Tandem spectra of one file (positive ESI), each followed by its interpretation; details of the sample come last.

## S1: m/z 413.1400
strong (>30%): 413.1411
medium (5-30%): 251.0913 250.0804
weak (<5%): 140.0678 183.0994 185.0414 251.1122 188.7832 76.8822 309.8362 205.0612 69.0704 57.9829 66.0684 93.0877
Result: C17H26NaO10+; most likely C17H26O10 as [M+Na]+. No structure assigned. Elutes at 0.9 min.
Possible structures for C17H26O10 [M+Na]+ (probability): COc1cc(CC(O)CO)cc(OC)c1OC1OC(CO)C(O)C(O)C1O, p=0.18; something else, p=0.82
Fragment ions: 69.0704 = C5H9+; 183.0994 = C8H16NaO3+; 185.0414 = C6H10NaO5+; 250.0804 = C11H15NaO5+•; 251.0913 = C13H15O5+; 251.1122 = C10H19O7+; 413.1411 = C17H26NaO10+ (precursor)

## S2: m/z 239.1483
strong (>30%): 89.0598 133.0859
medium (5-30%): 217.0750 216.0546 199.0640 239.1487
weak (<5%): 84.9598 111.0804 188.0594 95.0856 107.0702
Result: [M+H]+ of C10H22O6: pentaethylene glycol, OCCOCCOCCOCCOCCO. Likely class: Organooxygen compounds. Elutes at 1.0 min.
Possible structures for C10H22O6 [M+H]+ (probability): pentaethylene glycol, OCCOCCOCCOCCOCCO, p=0.91; something else, p=0.09
Fragment ions: 89.0598 = C4H9O2+; 239.1487 = C10H23O6+ (precursor)

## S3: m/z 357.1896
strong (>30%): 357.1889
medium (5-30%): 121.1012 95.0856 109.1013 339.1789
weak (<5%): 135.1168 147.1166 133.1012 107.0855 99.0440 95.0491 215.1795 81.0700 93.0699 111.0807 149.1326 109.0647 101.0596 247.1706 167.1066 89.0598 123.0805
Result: Level 4: C18H29O7+. Elutes at 1.9 min.
Fragment ions: 81.0700 = C6H9+; 89.0598 = C4H9O2+; 93.0699 = C7H9+; 95.0491 = C6H7O+; 95.0856 = C7H11+; 99.0440 = C5H7O2+; 101.0596 = C5H9O2+; 107.0855 = C8H11+; 109.0647 = C7H9O+; 109.1013 = C8H13+; 111.0807 = C7H11O+; 135.1168 = C10H15+; 147.1166 = C11H15+; 149.1326 = C11H17+; 167.1066 = C10H15O2+; 215.1795 = C16H23+; 247.1706 = C16H23O2+; 339.1789 = C18H27O6+ loss of H2O; 357.1889 = C18H29O7+ (precursor)

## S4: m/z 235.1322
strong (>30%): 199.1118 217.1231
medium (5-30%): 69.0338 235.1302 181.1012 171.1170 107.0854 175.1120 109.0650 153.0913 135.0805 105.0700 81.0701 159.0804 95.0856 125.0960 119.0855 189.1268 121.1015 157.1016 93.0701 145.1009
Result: Level 3: related to the [M+H]+ ion of Rupestonic acid, C=C(C(=O)O)C1CCC(C)C2CC(=O)C(C)=C2C1, with -CH2 (-14.0157 Da). So [M+H]+ of C14H18O3. The formula is firmer than the structure. Elutes at 2.1 min.
Fragment ions: 69.0338 = C4H5O+; 81.0701 = C6H9+; 93.0701 = C7H9+; 95.0856 = C7H11+; 105.0700 = C8H9+; 107.0854 = C8H11+; 109.0650 = C7H9O+; 119.0855 = C9H11+; 145.1009 = C11H13+ loss of C3H6O3; 153.0913 = C9H13O2+ loss of C5H6O; 157.1016 = C12H13+ loss of C2H6O3; 159.0804 = C11H11O+ loss of C3H8O2; 171.1170 = C13H15+ loss of CH2O2 + H2O; 175.1120 = C12H15O+ loss of C2H4O2; 181.1012 = C14H13+ loss of 3 H2O; 189.1268 = C13H17O+ loss of CH2O2; 199.1118 = C14H15O+ loss of 2 H2O; 217.1231 = C14H17O2+ loss of H2O; 235.1302 = C14H19O3+ (precursor)

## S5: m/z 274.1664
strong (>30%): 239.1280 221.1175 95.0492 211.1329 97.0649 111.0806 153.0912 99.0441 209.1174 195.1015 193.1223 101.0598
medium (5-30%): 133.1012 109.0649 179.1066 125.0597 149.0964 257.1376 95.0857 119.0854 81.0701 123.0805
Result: C13H24NO5+; most likely C13H20O5 as [M+NH4]+. No structure assigned. Elutes at 2.2 min.
Fragment ions: 81.0701 = C6H9+; 95.0492 = C6H7O+; 95.0857 = C7H11+; 97.0649 = C6H9O+; 99.0441 = C5H7O2+; 101.0598 = C5H9O2+; 109.0649 = C7H9O+; 111.0806 = C7H11O+; 119.0854 = C9H11+; 125.0597 = C7H9O2+; 149.0964 = C10H13O+; 153.0912 = C9H13O2+; 179.1066 = C11H15O2+ loss of C2H9NO3; 193.1223 = C12H17O2+ loss of CH7NO3; 195.1015 = C11H15O3+ loss of C2H9NO2; 209.1174 = C12H17O3+ loss of CH7NO2; 211.1329 = C12H19O3+ loss of CH5NO2; 221.1175 = C13H17O3+ loss of 2 H2O + NH3; 239.1280 = C13H19O4+ loss of H2O + NH3; 257.1376 = C13H21O5+ loss of NH3

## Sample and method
Source: Homo sapiens
Instrument: Q Exactive
Extract: ethanol-water (9:1)
Clinical group: healthy
Material: anal region
Method: C18 positive ESI, Q Exactive
Title: Amerindians UrbanizationGradient
